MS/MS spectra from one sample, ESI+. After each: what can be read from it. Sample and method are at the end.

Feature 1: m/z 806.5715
125.0001 : 49 C2H6O4P+; 146.9814 : 31; 184.0737 : 999; 185.0767 : 46; 264.2690 : 51 C18H34N+;
806.5679 : 106 C46H81NO8P+ precursor
Which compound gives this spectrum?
Ion C46H81NO8P+, likely [M+H]+ of C46H80NO8P; structure open. Likely class: Glycerophospholipids. Eluted at 696 s.

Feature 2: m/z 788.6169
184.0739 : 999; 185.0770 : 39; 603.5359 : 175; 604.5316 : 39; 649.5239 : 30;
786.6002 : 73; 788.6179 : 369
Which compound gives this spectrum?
PC 36:1, C44H86NO8P, [M+H]+; phosphatidylcholine by its class-specific fragments. Eluted at 547 s.

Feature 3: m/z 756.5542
184.0733 : 999 C5H15NO4P+; 185.0776 : 48; 756.5546 : 347 C42H79NO8P+ precursor
Identity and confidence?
phosphatidylcholine; PC 34:3; C42H78NO8P; [M+H]+. Eluted at 649 s.

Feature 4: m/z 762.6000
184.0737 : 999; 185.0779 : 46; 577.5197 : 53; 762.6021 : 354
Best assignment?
phosphatidylcholine; PC 34:0; C42H84NO8P; [M+H]+. Eluted at 540 s.

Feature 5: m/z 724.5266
79.0534 : 32; 86.0951 : 41 C5H12N+; 123.0821 : 31; 124.9995 : 33; 184.0734 : 999 C5H15NO4P+;
185.0772 : 128; 203.1821 : 54; 339.2866 : 45 C21H39O3+; 361.2745 : 370; 362.2801 : 65;
364.2621 : 123; 365.2601 : 43; 484.2805 : 49 C25H43NO6P+; 580.5419 : 34; 583.5074 : 67 C39H67O3+;
584.5125 : 66 C35H71NO3P+; 681.4810 : 34; 720.5817 : 117; 721.5912 : 242; 722.5958 : 65;
722.6404 : 32; 724.5239 : 427 C41H75NO7P+ precursor
Which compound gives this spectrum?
The ion is C41H75NO7P+. Likely class: Glycerophospholipids. Eluted at 714 s.

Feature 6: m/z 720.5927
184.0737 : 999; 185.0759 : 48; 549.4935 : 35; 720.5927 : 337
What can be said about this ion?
[M+H]+ of PC O-32:0, C40H82NO7P (rule-based lipid annotation). Eluted at 734 s.

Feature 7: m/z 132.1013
86.0972 : 999 C5H12N+; 99.0150 : 126; 113.9631 : 126; 115.0746 : 117 C6H11O2+; 129.0312 : 130;
132.1029 : 819 C6H14NO2+ precursor
Best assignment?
Ion C6H14NO2+, likely [M+H]+ of C6H13NO2; structure open. Likely class: Carboxylic acids and derivatives. Eluted at 349 s.
Candidates for C6H13NO2 [M+H]+, with the chance of each: Isoleucine, CCC(C)C(N)C(=O)O, p=0.15; Leucine, CC(C)CC(N)C(=O)O, p=0.04; (2-amino-3-methylbutan-2-yl) formate, CC(C)C(C)(N)OC=O, p=0.03; not listed, p=0.78

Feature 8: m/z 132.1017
86.0967 : 999 C5H12N+; 88.0146 : 63; 90.0175 : 144; 90.9083 : 66; 98.0170 : 83;
109.0227 : 61; 110.0071 : 58; 111.0181 : 102; 112.0202 : 55; 112.9908 : 66;
116.0712 : 75 C5H10NO2+; 122.0173 : 91; 132.1012 : 778 C6H14NO2+ precursor
What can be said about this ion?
Ion C6H14NO2+, likely [M+H]+ of C6H13NO2; structure open. Likely class: Carboxylic acids and derivatives. Eluted at 412 s.
Candidates for C6H13NO2 [M+H]+, with the chance of each: Isoleucine, CCC(C)C(N)C(=O)O, p=0.05; Leucine, CC(C)CC(N)C(=O)O, p=0.05; not listed, p=0.90

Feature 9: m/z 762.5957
184.0732 : 999 C5H15NO4P+; 185.0789 : 127; 577.5154 : 241 C37H69O4+; 578.5203 : 113; 760.6072 : 61;
762.5981 : 333 C42H85NO8P+ precursor
Which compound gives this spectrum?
phosphatidylcholine; PC 34:0; C42H84NO8P; [M+H]+. Eluted at 506 s.

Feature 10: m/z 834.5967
124.9980 : 53; 146.9821 : 52; 184.0726 : 999 C5H15NO4P+; 185.0775 : 68; 649.5154 : 57;
651.5325 : 188; 652.5393 : 90; 773.5161 : 58; 832.5822 : 387; 832.6652 : 41;
834.5963 : 230 C48H85NO8P+ precursor
What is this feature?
Lipid PC 40:6 (C48H84NO8P, [M+H]+); chains and positions are not fixed. Eluted at 683 s.

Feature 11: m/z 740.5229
95.0875 : 51; 123.1187 : 37; 184.0743 : 148 C12H10NO+; 203.1834 : 77; 204.1854 : 32;
247.2378 : 30; 282.2841 : 31; 283.2907 : 32; 308.2976 : 56; 313.2766 : 152 C22H35N+•;
314.2711 : 44; 599.5046 : 999 C39H67O4+; 600.5060 : 330; 601.5169 : 68 C39H69O4+; 603.5358 : 453 C39H71O4+;
604.5416 : 165; 740.5264 : 581 C41H75NO8P+ precursor
Annotation?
Formula only (level 4): ion C41H75NO8P+; adduct uncertain. Eluted at 639 s.

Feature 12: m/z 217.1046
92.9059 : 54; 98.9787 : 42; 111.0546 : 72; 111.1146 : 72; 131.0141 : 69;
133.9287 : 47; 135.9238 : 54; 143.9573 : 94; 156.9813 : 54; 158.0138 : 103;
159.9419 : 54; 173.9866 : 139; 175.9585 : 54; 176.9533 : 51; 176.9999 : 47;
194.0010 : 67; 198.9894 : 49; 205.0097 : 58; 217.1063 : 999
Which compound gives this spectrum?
No confident match or formula. Eluted at 439 s.

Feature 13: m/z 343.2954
141.0024 : 148; 148.0074 : 108; 149.0098 : 97; 163.1479 : 83 C12H19+; 183.1730 : 90 C12H23O+;
185.1005 : 90; 202.9517 : 94; 220.9979 : 90; 226.2094 : 87; 230.9532 : 101;
239.7924 : 90; 240.1933 : 90 C14H26NO2+; 240.2321 : 999 C15H30NO+; 241.2405 : 426; 248.0003 : 87;
260.0225 : 90; 267.1536 : 97; 275.2047 : 97; 294.9679 : 115; 323.0042 : 90;
341.0755 : 90; 343.2956 : 267 C19H39N2O3+ precursor
Annotation?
The ion is C19H39N2O3+. Eluted at 410 s.

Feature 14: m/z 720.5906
124.9987 : 30; 184.0731 : 999 C5H15NO4P+; 185.0762 : 39; 575.5086 : 36; 576.5021 : 79;
579.5423 : 44; 720.5930 : 443 C40H83NO7P+ precursor
Best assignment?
Level 3: PC O-32:0 | C40H82NO7P | [M+H]+. Eluted at 703 s.

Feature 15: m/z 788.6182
184.0733 : 999 C5H15NO4P+; 185.0762 : 51; 603.5355 : 257; 604.5435 : 92; 649.5173 : 48 C36H74O7P+;
786.6022 : 55; 788.6177 : 248 C44H87NO8P+ precursor
Annotation?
Lipid: PC 36:1 (C44H86NO8P, [M+H]+). Only the total of carbons and double bonds is known. Eluted at 521 s.

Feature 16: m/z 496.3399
86.0988 : 29; 104.1067 : 206 C5H14NO+; 125.0000 : 69 C2H6O4P+; 184.0727 : 553 C5H15NO4P+; 258.1098 : 20;
313.2711 : 21; 314.2729 : 22; 351.1346 : 29; 352.1243 : 21; 357.1451 : 27;
369.1411 : 42; 405.1597 : 25; 406.1640 : 19; 428.1732 : 22; 447.1687 : 45;
448.1508 : 43; 453.1653 : 20; 457.0701 : 20; 470.1848 : 21; 471.1738 : 19;
478.3330 : 68; 496.3408 : 999 C24H51NO7P+ precursor
Annotation?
LPC 16:0, C24H50NO7P, [M+H]+; lysophosphatidylcholine by its class-specific fragments. Eluted at 508 s.

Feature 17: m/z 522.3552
86.0966 : 119 C5H12N+; 104.1068 : 161 C5H14NO+; 109.0987 : 30; 124.9998 : 186 C2H6O4P+; 166.0612 : 54 C5H13NO3P+;
179.0593 : 29; 184.0741 : 430 C12H10NO+; 197.0206 : 34 C5H10O6P+; 198.9640 : 31; 265.2577 : 56;
271.1261 : 37; 272.2277 : 32; 310.7917 : 32; 312.0458 : 30; 327.1795 : 35;
447.3100 : 36; 454.3477 : 31; 480.2221 : 31; 485.5503 : 31; 504.3517 : 30;
519.8279 : 32; 522.3586 : 999 C26H53NO7P+ precursor
What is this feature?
[M+H]+ of LPC 18:1, C26H52NO7P (rule-based lipid annotation). Eluted at 522 s.

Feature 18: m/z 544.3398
104.0897 : 25; 104.1080 : 97; 124.9978 : 112; 166.0742 : 25; 184.0726 : 636 C5H15NO4P+;
185.0836 : 26; 244.8800 : 26; 263.8728 : 34; 302.9379 : 32; 312.0606 : 27;
384.4439 : 28; 468.5435 : 31; 483.2444 : 26; 485.7384 : 26; 498.4911 : 87;
503.1843 : 27; 506.2237 : 25; 510.0117 : 47; 519.0057 : 25; 533.1981 : 25;
542.6607 : 25; 544.3412 : 999 C28H51NO7P+ precursor
Best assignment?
lysophosphatidylcholine; LPC 20:4; C28H50NO7P; [M+H]+. Eluted at 495 s.

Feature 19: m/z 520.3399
86.0965 : 42 C5H12N+; 104.1071 : 152 C5H14NO+; 125.0014 : 30; 184.0303 : 16; 184.0736 : 338;
235.8625 : 21; 243.1449 : 27; 309.0027 : 13; 319.2542 : 18; 337.2706 : 17 C21H37O3+;
344.0218 : 15; 419.0994 : 17; 436.7776 : 13; 447.7560 : 21; 454.2324 : 15;
458.4220 : 14; 474.7481 : 14; 481.1197 : 13; 496.7644 : 14; 498.4755 : 17;
502.3342 : 46; 520.3394 : 999 C26H51NO7P+ precursor
Identity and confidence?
Level 3: LPC 18:2 | C26H50NO7P | [M+H]+. The chain is known only by its carbons and double bonds. Eluted at 494 s.

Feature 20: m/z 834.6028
125.0016 : 35; 184.0730 : 999 C5H15NO4P+; 185.0781 : 57; 651.5334 : 94; 652.5403 : 47;
653.5504 : 36; 834.6001 : 320 C48H85NO8P+ precursor
What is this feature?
[M+H]+ of PC 40:6, C48H84NO8P (rule-based lipid annotation). Eluted at 614 s.

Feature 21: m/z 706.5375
124.9997 : 41 C2H6O4P+; 184.0729 : 999 C5H15NO4P+; 185.0795 : 67 C9H13O4+; 313.2734 : 39; 703.5814 : 54;
706.5455 : 283
Identity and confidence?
phosphatidylcholine; PC 30:0; C38H76NO8P; [M+H]+. Eluted at 690 s.

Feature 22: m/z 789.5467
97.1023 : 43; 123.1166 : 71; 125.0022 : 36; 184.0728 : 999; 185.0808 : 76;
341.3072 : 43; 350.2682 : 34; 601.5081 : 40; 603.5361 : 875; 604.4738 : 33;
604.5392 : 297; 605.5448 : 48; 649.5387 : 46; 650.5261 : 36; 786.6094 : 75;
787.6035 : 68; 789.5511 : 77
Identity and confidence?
Unassigned. Eluted at 492 s.

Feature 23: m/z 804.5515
86.0955 : 31; 124.9988 : 30; 146.9823 : 157; 184.0731 : 999 C5H15NO4P+; 264.2678 : 81 C18H34N+;
478.3325 : 41; 599.5016 : 54 C39H67O4+; 600.5066 : 31; 621.4858 : 160; 622.4872 : 68;
627.5329 : 35; 745.4752 : 119 C43H70O8P+; 746.4733 : 72 C42H69NO8P+; 751.5215 : 51 C43H76O8P+; 802.5827 : 40;
804.5516 : 505 C46H79NO8P+ precursor
Which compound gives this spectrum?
Lipid PC 38:7 (C46H78NO8P, [M+H]+); chains and positions are not fixed. Eluted at 706 s.

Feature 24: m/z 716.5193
99.1176 : 38; 125.0030 : 62; 129.0631 : 50; 149.1322 : 55 C11H17+; 166.0622 : 58 C5H13NO3P+;
184.0726 : 999 C5H15NO4P+; 265.2522 : 57 C18H33O+; 266.2512 : 32; 280.2579 : 53; 295.1948 : 38;
462.2958 : 34; 544.7754 : 47; 575.5009 : 631 C37H67O4+; 576.5054 : 327 C33H71NO4P+; 577.5151 : 310 C37H69O4+;
578.5257 : 31; 593.3185 : 37; 618.4379 : 34; 706.4323 : 31; 713.4861 : 32;
716.5197 : 210 C39H75NO8P+ precursor
Best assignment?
The ion is C39H75NO8P+. Likely class: Glycerophospholipids. Eluted at 674 s.

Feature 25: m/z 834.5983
124.9993 : 51 C2H6O4P+; 184.0737 : 999; 185.0743 : 51; 207.9982 : 38; 575.5057 : 77;
576.5069 : 35; 649.5278 : 36; 651.5377 : 142; 652.5446 : 82; 653.5530 : 34;
654.5574 : 31; 834.5989 : 563 C48H85NO8P+ precursor
What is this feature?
PC 40:6, C48H84NO8P, [M+H]+; phosphatidylcholine by its class-specific fragments. Eluted at 563 s.

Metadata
Sample origin: Mus musculus
MS platform: maXis
Health: autism spectrum disorder model
Data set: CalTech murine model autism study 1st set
